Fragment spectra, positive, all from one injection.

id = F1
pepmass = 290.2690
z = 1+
(290.269 100) C16H36NO3+ precursor
(242.248 40) C15H32NO+ (CH4O2 lost)
(88.076 8) C4H10NO+
(122.081 8) C4H12NO3+ (C12H24 lost)
(74.060 7) C3H8NO+
(243.252 6)
(58.066 5) C3H8N+
(56.050 5) C3H6N+
(90.977 3)
(71.086 3) C5H11+
Ion C16H36NO3+, likely [M+H]+ of C16H35NO3; structure open. Retention 5.0 min.
Ranked candidates for C16H35NO3 [M+H]+: N,N-bis(2-hydroxyethyl)dodecan-1-amine oxide, CCCCCCCCCCCC[N+]([O-])(CCO)CCO: 0.49; something else: 0.51

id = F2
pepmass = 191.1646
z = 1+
(59.050 100) C3H7O+ (C7H16O2 lost)
(128.020 31)
(57.070 18) C4H9+ (C6H14O3 lost)
(110.009 8)
(60.053 3)
(100.024 2)
(87.044 2)
(146.030 2)
(167.977 2)
(129.020 1)
Ion C10H23O3+, likely [M+H]+ of C10H22O3; structure open. Retention 4.7 min.
Ranked candidates for C10H22O3 [M+H]+: 1-(1-butoxypropan-2-yloxy)propan-2-ol, CCCCOCC(C)OCC(C)O: 0.27; 2-(2-butoxypropoxy)propan-1-ol, CCCCOC(C)COC(C)CO: 0.05; 3-(3-butoxypropoxy)propan-1-ol, CCCCOCCCOCCCO (in silico): 0.03; 1-(2-butoxypropoxy)propan-2-ol, CCCCOC(C)COCC(C)O: 0.03; something else: 0.62

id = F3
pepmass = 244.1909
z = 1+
(226.180 100) C13H24NO2+ (H2O lost)
(180.175 36) C12H22N+ (CH2O2 + H2O lost)
(163.148 17) C12H19+ (CH7NO3 lost)
(227.184 15)
(208.170 14) C13H22NO+ (2 H2O lost)
(81.070 12) C6H9+ (C7H17NO3 lost)
(83.086 10) C6H11+ (C7H15NO3 lost)
(95.086 8) C7H11+ (C6H15NO3 lost)
(107.086 8) C8H11+ (C5H15NO3 lost)
(121.101 7) C9H13+ (C4H13NO3 lost)
Ion C13H26NO3+, likely [M+H]+ of C13H25NO3; structure open. Retention 4.8 min.
Ranked candidates for C13H25NO3 [M+H]+: 13-amino-13-oxotridecanoic acid, NC(=O)CCCCCCCCCCCC(=O)O (in silico): 0.21; something else: 0.79

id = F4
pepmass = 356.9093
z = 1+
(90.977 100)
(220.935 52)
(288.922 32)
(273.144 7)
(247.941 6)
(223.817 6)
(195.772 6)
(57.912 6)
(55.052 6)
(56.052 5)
Unknown. Retention 3.9 min.

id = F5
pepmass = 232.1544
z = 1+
(97.065 100) C6H9O+ (C5H13NO3 lost)
(164.930 27)
(99.044 27) C5H7O2+ (C6H15NO2 lost)
(123.081 15) C8H11O+ (C3H11NO3 lost)
(95.086 14) C7H11+ (C4H11NO4 lost)
(101.060 13) C5H9O2+ (C6H13NO2 lost)
(96.922 12)
(215.127 11) C11H19O4+ (NH3 lost)
(59.050 11) C3H7O+ (C8H15NO3 lost)
(109.101 9) C8H13+ (C3H9NO4 lost)
Ion C11H22NO4+, likely [M+NH4]+ of C11H18O4; structure open. Retention 4.3 min.

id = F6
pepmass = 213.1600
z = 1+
(88.076 100) C4H10NO+ (C7H11NO lost)
(213.160 43) C11H21N2O2+ precursor
(100.112 14) C6H14N+ (C5H7NO2 lost)
(72.081 10) C4H10N+ (C7H11NO2 lost)
(131.082 10) C5H11N2O2+ (C6H10 lost)
(169.170 8) C10H21N2+ (CO2 lost)
(97.065 6) C6H9O+ (C5H12N2O lost)
(98.097 6) C6H12N+ (C5H9NO2 lost)
(114.055 5) C5H8NO2+ (C6H13N lost)
(83.086 5) C6H11+ (C5H10N2O2 lost)
Ion C11H21N2O2+, likely [M+H]+ of C11H20N2O2; structure open. Retention 4.1 min.

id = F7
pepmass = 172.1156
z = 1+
(57.070 100) C4H9+ (C5H9NS lost)
(100.112 60) C6H14N+ (C3H4S lost)
(59.991 39) CH2NS+ (C8H16 lost)
(116.053 27) C5H10NS+ (C4H8 lost)
(128.144 11) C8H18N+ (CS lost)
(58.074 5)
(101.115 5)
(89.071 4)
(72.081 4) C4H10N+ (C5H8S lost)
(150.014 3)
Composition C9H18NS+; not identified further. Possibly formed in the source. Retention 6.2 min.

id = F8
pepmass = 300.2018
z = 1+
(89.060 100) C4H9O2+ (*CCOCCO)
(133.086 54) C6H13O3+ (*CCOCCOCCO)
(186.913 28)
(283.176 28) C12H27O7+ (NH3 lost)
(164.930 18)
(177.113 14)
(74.097 11)
(164.920 10)
(96.922 10)
(87.044 10) C4H7O2+
[M+NH4]+ of C12H26O7: Hexaethylene glycol, OCCOCCOCCOCCOCCOCCO. Class: Organooxygen compounds. Retention 4.4 min.
Ranked candidates for C12H26O7 [M+NH4]+: Hexaethylene glycol, OCCOCCOCCOCCOCCOCCO: 0.93; something else: 0.07

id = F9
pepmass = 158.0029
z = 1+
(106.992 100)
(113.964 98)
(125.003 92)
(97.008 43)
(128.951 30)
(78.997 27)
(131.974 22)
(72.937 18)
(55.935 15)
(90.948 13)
No confident match or formula. Retention 1.0 min.

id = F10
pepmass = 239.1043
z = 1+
(98.984 100) H4O4P+ (C9H16O lost)
(155.047 76) C4H12O4P+ (C5H8O lost)
(127.016 75) C2H8O4P+ (C7H12O lost)
(89.060 36) C4H9O2+ (C5H11O3P lost)
(100.112 30)
(133.086 17)
(90.977 14)
(123.081 14) C8H11O+ (CH9O4P lost)
(73.029 12) C3H5O2+ (C6H15O3P lost)
(167.155 9)
Ion C9H20O5P+, likely [M+H]+ of C9H19O5P; structure open. Retention 5.8 min.
Ranked candidates for C9H19O5P [M+H]+: CCOP(=O)(OCC)OCC=C(C)CO (in silico): 0.13; something else: 0.87

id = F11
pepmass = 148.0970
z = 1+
(84.044 100) C4H6NO+ (C2H8O2 lost)
(104.071 76) C4H10NO2+ (C2H4O lost)
(148.097 52) C6H14NO3+ precursor
(130.087 37) C6H12NO2+ (H2O lost)
(87.044 35) C4H7O2+ (C2H7NO lost)
(102.055 35) C4H8NO2+ (C2H6O lost)
(130.050 32)
(130.967 31)
(56.050 19) C3H6N+ (C3H8O3 lost)
(107.951 17)
Composition C6H14NO3+; not identified further. Retention 0.7 min.

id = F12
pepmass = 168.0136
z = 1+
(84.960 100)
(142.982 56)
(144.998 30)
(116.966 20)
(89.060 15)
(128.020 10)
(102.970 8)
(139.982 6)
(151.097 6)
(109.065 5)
No annotation. Retention 1.1 min.

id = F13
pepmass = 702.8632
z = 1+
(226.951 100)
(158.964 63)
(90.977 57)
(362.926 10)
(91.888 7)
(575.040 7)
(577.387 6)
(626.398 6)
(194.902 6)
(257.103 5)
No annotation. Retention 6.1 min.

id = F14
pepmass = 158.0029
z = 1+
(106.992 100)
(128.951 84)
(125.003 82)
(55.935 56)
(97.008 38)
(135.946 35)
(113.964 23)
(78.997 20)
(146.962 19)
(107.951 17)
Unknown. Retention 2.9 min.

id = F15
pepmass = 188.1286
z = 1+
(125.096 100) C8H13O+ (CH5NO2 lost)
(111.081 94) C7H11O+ (C2H7NO2 lost)
(153.091 50) C9H13O2+ (H2O + NH3 lost)
(170.118 29) C9H16NO2+ (H2O lost)
(107.086 23) C8H11+ (CH7NO3 lost)
(83.086 21) C6H11+ (C3H7NO3 lost)
(93.070 18) C7H9+ (C2H9NO3 lost)
(171.102 17) C9H15O3+ (NH3 lost)
(69.070 15) C5H9+ (C4H9NO3 lost)
(135.081 15) C9H11O+ (2 H2O + NH3 lost)
Composition C9H18NO3+; not identified further. Class: Lactones. Retention 3.4 min.

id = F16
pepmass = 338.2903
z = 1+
(89.060 100)
(133.086 49)
(321.264 45) C17H37O5+ (NH3 lost)
(195.124 33) C8H19O5+ (C9H21N lost)
(71.086 32) C5H11+
(85.101 25) C6H13+
(57.070 13) C4H9+
(151.097 12) C6H15O4+ (C11H25NO lost)
(322.266 11)
(195.131 7)
Ion C17H40NO5+, likely [M+NH4]+ of C17H36O5; structure open. Retention 6.1 min.
Ranked candidates for C17H36O5 [M+NH4]+: 2-[2-[2-(2-nonoxyethoxy)ethoxy]ethoxy]ethanol, CCCCCCCCCOCCOCCOCCOCCO: 0.29; 2-[2-[2-[2-(7-methyloctoxy)ethoxy]ethoxy]ethoxy]ethanol, CC(C)CCCCCCOCCOCCOCCOCCO: 0.18; 2-[2-[2-[2-(6-methyloctoxy)ethoxy]ethoxy]ethoxy]ethanol, CCC(C)CCCCCOCCOCCOCCOCCO: 0.09; something else: 0.44

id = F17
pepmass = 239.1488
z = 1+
(89.060 100) C4H9O2+ (C6H14O4 lost)
(133.086 35) C6H13O3+ (C4H10O3 lost)
(195.123 28) C8H19O5+ (C2H4O lost)
(73.029 27) C3H5O2+ (C7H18O4 lost)
(90.063 8)
(90.977 7)
(223.117 6) C9H19O6+ (CH4 lost)
(133.972 6)
(239.149 6) C10H23O6+ precursor
(196.902 6)
Composition C10H23O6+; not identified further. Possibly formed in the source. Retention 2.9 min.

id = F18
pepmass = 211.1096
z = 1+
(98.984 100) H4O4P+ (C8H16 lost)
(89.060 16)
(87.044 14)
(139.123 7)
(57.070 6) C4H9+ (C4H11O4P lost)
(195.123 5)
(126.128 5)
(81.070 5) C6H9+ (C2H11O4P lost)
(109.101 4) C8H13+ (H7O4P lost)
(125.096 4) C8H13O+ (H7O3P lost)
Ion C8H20O4P+, likely [M+H]+ of C8H19O4P; structure open. Retention 6.3 min.
Ranked candidates for C8H19O4P [M+H]+: Di-n-butyl phosphate, CCCCOP(=O)(O)OCCCC: 0.29; 2-Ethylhexyl dihydrogen phosphate, CCCCC(CC)COP(=O)(O)O: 0.04; Octyl dihydrogen phosphate, CCCCCCCCOP(=O)(O)O: 0.03; something else: 0.64

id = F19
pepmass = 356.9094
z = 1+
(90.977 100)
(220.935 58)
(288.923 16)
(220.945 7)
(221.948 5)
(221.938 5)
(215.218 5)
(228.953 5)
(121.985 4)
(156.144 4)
Unassigned. Retention 4.3 min.

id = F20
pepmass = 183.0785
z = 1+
(98.984 100) H4O4P+ (C6H12 lost)
(127.016 41) C2H8O4P+ (C4H8 lost)
(113.964 24)
(155.047 15) C4H12O4P+ (C2H4 lost)
(141.959 6)
(84.960 5)
(131.975 4)
(159.969 3)
(72.937 3)
(183.078 2) C6H16O4P+ precursor
[M+H]+ of C6H15O4P: Triethyl phosphate, CCOP(=O)(OCC)OCC. Retention 4.0 min.
Ranked candidates for C6H15O4P [M+H]+: Triethyl phosphate, CCOP(=O)(OCC)OCC: 0.97; something else: 0.03

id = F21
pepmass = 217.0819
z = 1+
(102.055 100) C4H8NO2+ (C4H5NO3 lost)
(189.087 64) C7H13N2O4+ (CO lost)
(172.953 47)
(143.082 26) C6H11N2O2+ (C2H2O3 lost)
(136.932 26)
(154.942 25)
(128.951 22)
(56.050 16) C3H6N+ (C5H7NO5 lost)
(58.066 14) C3H8N+ (C5H5NO5 lost)
(130.050 13) C5H8NO3+ (C3H5NO2 lost)
Composition C8H13N2O5+; not identified further. Retention 0.7 min.
Ranked candidates: Ethylenediaminetriacetic acid, O=C(O)CNCCN(CC(=O)O)CC(=O)O as [M+H-H2O]+: 0.18; 2-[4-(carboxymethyl)-3-oxopiperazin-1-yl]acetic acid, O=C(O)CN1CCN(CC(=O)O)C(=O)C1 as [M+H]+: 0.18; something else: 0.64

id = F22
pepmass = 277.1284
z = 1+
(157.050 100) C7H9O4+ (C5H12O3 lost)
(80.948 13)
(133.050 11) C5H9O4+ (C7H12O3 lost)
(129.018 11) C5H5O4+ (C7H16O3 lost)
(158.053 9)
(105.018 6) C3H5O4+ (C9H16O3 lost)
(115.039 3) C5H7O3+ (C7H14O4 lost)
(203.092 3) C9H15O5+ (C3H6O2 lost)
(90.977 2)
(201.113 2)
[M+H]+, C12H20O7, CCOC(=O)CC(O)(CC(=O)OCC)C(=O)OCC, Triethyl citrate [level 2]. Retention 4.7 min.

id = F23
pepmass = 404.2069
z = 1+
(105.070 100) C8H9+
(121.065 42) C8H9O+
(69.034 12) C4H5O+
(106.073 8)
(147.065 6) C6H11O4+
(129.055 6) C6H9O3+
(93.070 5) C7H9+
(122.068 4)
(111.044 4)
(83.049 3)
Ion C22H30NO6+, likely [M+NH4]+ of C22H26O6; structure open. Retention 5.4 min.
Ranked candidates for C22H26O6 [M+NH4]+: Cc1ccc(C2OC3COC(c4ccc(C)cc4)OC3C(C(O)CO)O2)cc1: 0.47; Cc1ccc(C2OCC(C(O)C(O)C3COC(c4ccc(C)cc4)O3)O2)cc1: 0.09; Cc1ccccc1C1OC2COC(c3ccccc3C)OC2C(C(O)CO)O1: 0.04; Cc1ccc(C2OCC(C3OC(c4ccc(C)cc4)OC3C(O)CO)O2)cc1: 0.03; something else: 0.37

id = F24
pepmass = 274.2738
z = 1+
(274.274 100) C16H36NO2+ precursor
(95.086 15) C7H11+ (C9H25NO2 lost)
(256.264 6) C16H34NO+ (H2O lost)
(88.076 5)
(228.196 5)
(106.086 5)
(90.977 4)
(175.148 4)
(109.101 4) C8H13+ (C8H23NO2 lost)
(83.086 4) C6H11+ (C10H25NO2 lost)
Composition C16H36NO2+; not identified further. Retention 5.1 min.

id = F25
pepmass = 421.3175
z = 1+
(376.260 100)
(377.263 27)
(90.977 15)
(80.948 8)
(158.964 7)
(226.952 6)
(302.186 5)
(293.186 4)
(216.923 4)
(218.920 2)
Not annotated. Retention 5.7 min.

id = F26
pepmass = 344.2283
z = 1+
(89.060 100) C4H9O2+ (*CCOCCO)
(133.086 70) C6H13O3+ (*CCOCCOCCO)
(327.201 21) C14H31O8+ (NH3 lost)
(177.112 16) C8H17O4+ (*CCOCCOCCOCCO)
(90.977 13)
(205.262 7)
(108.135 6)
(90.886 6)
(121.997 6)
(82.945 5)
[M+NH4]+ of C14H30O8: heptaethylene glycol, OCCOCCOCCOCCOCCOCCOCCO. Retention 2.9 min.
Ranked candidates for C14H30O8 [M+NH4]+: heptaethylene glycol, OCCOCCOCCOCCOCCOCCOCCO: 0.94; something else: 0.06

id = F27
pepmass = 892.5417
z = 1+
(105.070 100) C8H9+
(89.060 83)
(133.086 28)
(147.080 20) C10H11O+
(225.128 20) C16H17O+
(87.044 14) C4H7O2+
(106.073 12)
(121.065 11) C8H9O+
(714.187 7)
(131.086 7) C10H11+
Ion C48H78NO14+, likely [M+NH4]+ of C48H74O14; structure open. Retention 6.5 min.
Ranked candidates for C48H74O14 [M+NH4]+: CC(c1ccccc1)c1ccc(OCCOCCOCCOCCOCCOCCOCCOCCOCCOCCOCCOCCOCCO)c(C(C)c2ccccc2)c1: 0.30; something else: 0.70

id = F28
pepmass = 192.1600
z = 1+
(192.160 100) C9H22NO3+ precursor
(174.149 74) C9H20NO2+ (H2O lost)
(98.097 28) C6H12N+ (C3H10O3 lost)
(156.138 21) C9H18NO+ (2 H2O lost)
(135.044 17)
(116.107 10) C6H14NO+ (C3H8O2 lost)
(87.044 8)
(58.066 8)
(175.153 7)
(133.065 7)
Level 3: C9H21NO3 | [M+H]+ | Triisopropanolamine or isomer | C(C(C)O)N(CC(C)O)CC(C)O. Retention 0.7 min.

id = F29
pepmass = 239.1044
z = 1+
(98.984 100) H4O4P+ (C9H16O lost)
(155.047 77) C4H12O4P+ (C5H8O lost)
(127.016 74) C2H8O4P+ (C7H12O lost)
(89.060 15) C4H9O2+ (C5H11O3P lost)
(133.086 5)
(156.050 4)
(123.081 4) C8H11O+ (CH9O4P lost)
(73.029 4) C3H5O2+ (C6H15O3P lost)
(195.123 4)
(100.112 4)
Ion C9H20O5P+, likely [M+H]+ of C9H19O5P; structure open. Retention 4.4 min.
Ranked candidates for C9H19O5P [M+H]+: CCOP(=O)(OCC)OCC=C(C)CO (in silico): 0.13; something else: 0.87

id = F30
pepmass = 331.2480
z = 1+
(295.227 100) C18H31O3+ (2 H2O lost)
(277.216 49) C18H29O2+ (3 H2O lost)
(128.954 37)
(121.101 36) C9H13+
(139.112 31) C9H15O+ (C9H20O4 lost)
(95.086 29) C7H11+
(296.230 23)
(113.096 20) C7H13O+
(85.101 18) C6H13+
(81.070 17) C6H9+
Ion C18H35O5+, likely [M+H]+ of C18H34O5; structure open. Retention 5.0 min.

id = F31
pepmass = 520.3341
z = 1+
(89.060 100) C4H9O2+ (*CCOCCO)
(133.086 57) C6H13O3+ (*CCOCCOCCO)
(177.113 10) C8H17O4+ (*CCOCCOCCOCCO)
(368.169 10)
(87.044 9) C4H7O2+
(273.230 8)
(156.033 8)
(289.843 8)
(371.008 8)
(140.027 7)
[M+NH4]+ of C22H46O12: undecaethylene glycol, OCCOCCOCCOCCOCCOCCOCCOCCOCCOCCOCCO. Retention 3.4 min.
Ranked candidates for C22H46O12 [M+NH4]+: undecaethylene glycol, OCCOCCOCCOCCOCCOCCOCCOCCOCCOCCOCCO: 0.92; something else: 0.08

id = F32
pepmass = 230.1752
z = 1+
(212.165 100) C12H22NO2+ (H2O lost)
(166.159 37) C11H20N+ (CH2O2 + H2O lost)
(149.133 31) C11H17+ (CH7NO3 lost)
(213.168 16)
(194.154 14) C12H20NO+ (2 H2O lost)
(81.070 14) C6H9+ (C6H15NO3 lost)
(97.065 12) C6H9O+ (C6H15NO2 lost)
(83.086 9) C6H11+ (C6H13NO3 lost)
(167.143 8) C11H19O+ (CH5NO2 lost)
(121.101 8) C9H13+ (C3H11NO3 lost)
Ion C12H24NO3+, likely [M+H]+ of C12H23NO3; structure open. Retention 4.5 min.
Ranked candidates for C12H23NO3 [M+H]+: 12-amino-12-oxododecanoic acid, NC(=O)CCCCCCCCCCC(=O)O (in silico): 0.21; something else: 0.79

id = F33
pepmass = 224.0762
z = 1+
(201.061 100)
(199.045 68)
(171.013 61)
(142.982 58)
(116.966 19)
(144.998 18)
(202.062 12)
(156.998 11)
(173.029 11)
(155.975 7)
Not annotated. Retention 0.9 min.

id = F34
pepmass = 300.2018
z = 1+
(89.060 100) C4H9O2+ (*CCOCCO)
(133.086 48) C6H13O3+ (*CCOCCOCCO)
(283.175 30) C12H27O7+ (NH3 lost)
(177.112 15)
(186.912 11)
(164.931 10)
(134.089 7)
(90.063 6)
(284.178 5)
(133.896 5)
[M+NH4]+ of C12H26O7: Hexaethylene glycol, OCCOCCOCCOCCOCCOCCO. Retention 2.9 min.
Ranked candidates for C12H26O7 [M+NH4]+: Hexaethylene glycol, OCCOCCOCCOCCOCCOCCO: 0.96; something else: 0.04

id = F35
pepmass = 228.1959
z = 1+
(95.086 100) C7H11+ (C6H15NO2 lost)
(175.148 71) C13H19+ (2 H2O + NH3 lost)
(109.101 65) C8H13+ (C5H13NO2 lost)
(83.086 43) C6H11+ (C7H15NO2 lost)
(81.070 42) C6H9+ (C7H17NO2 lost)
(67.055 31) C5H7+ (C8H19NO2 lost)
(193.159 30) C13H21O+ (H2O + NH3 lost)
(97.101 28) C7H13+ (C6H13NO2 lost)
(133.101 24) C10H13+ (C3H13NO2 lost)
(119.086 21) C9H11+ (C4H15NO2 lost)
Composition C13H26NO2+; not identified further. Class: Fatty Acyls. Retention 5.3 min.

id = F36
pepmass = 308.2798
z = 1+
(89.060 100)
(151.097 77) C6H15O4+ (C10H23N lost)
(90.977 33)
(85.101 27) C6H13+
(71.086 27) C5H11+
(133.086 26)
(57.070 16) C4H9+
(291.253 14) C16H35O4+ (NH3 lost)
(91.888 8)
(90.063 6)
Ion C16H38NO4+, likely [M+NH4]+ of C16H34O4; structure open. Retention 6.4 min.
Ranked candidates for C16H34O4 [M+NH4]+: 2-[2-(2-decoxyethoxy)ethoxy]ethanol, CCCCCCCCCCOCCOCCOCCO: 0.49; 2-[2-[2-(8-methylnonoxy)ethoxy]ethoxy]ethanol, CC(C)CCCCCCCOCCOCCOCCO: 0.14; 2-[2-[2-(3-methylnonoxy)ethoxy]ethoxy]ethanol, CCCCCCC(C)CCOCCOCCOCCO: 0.06; 2-[2-[2-(7-methylnonoxy)ethoxy]ethoxy]ethanol, CCC(C)CCCCCCOCCOCCOCCO: 0.04; something else: 0.27

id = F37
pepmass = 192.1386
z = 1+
(119.049 100) C8H7O+ (C4H11N lost)
(192.139 70) C12H18NO+ precursor
(128.020 42)
(120.053 12)
(110.009 9)
(135.044 8)
(130.017 7)
(100.076 6) C5H10NO+ (C7H8 lost)
(87.044 5)
(100.024 5)
Composition C12H18NO+; not identified further. Retention 5.0 min.

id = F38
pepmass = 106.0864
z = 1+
(88.076 100) C4H10NO+ (H2O lost)
(106.086 91) C4H12NO2+ precursor
(70.065 77) C4H8N+ (2 H2O lost)
(60.045 10) C2H6NO+ (C2H6O lost)
(97.008 7)
(89.079 5)
(71.069 3)
(78.997 3)
(62.060 2) C2H8NO+ (C2H4O lost)
(58.066 1)
[M+H]+ of Diethanolamine (C4H11NO2); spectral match. OCCNCCO. Retention 0.6 min.

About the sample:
Mass spectrometer: Q Exactive
Study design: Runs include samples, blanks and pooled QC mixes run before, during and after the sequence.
Data set: Laboratory UC Berkeley Metabolomics
MassIVE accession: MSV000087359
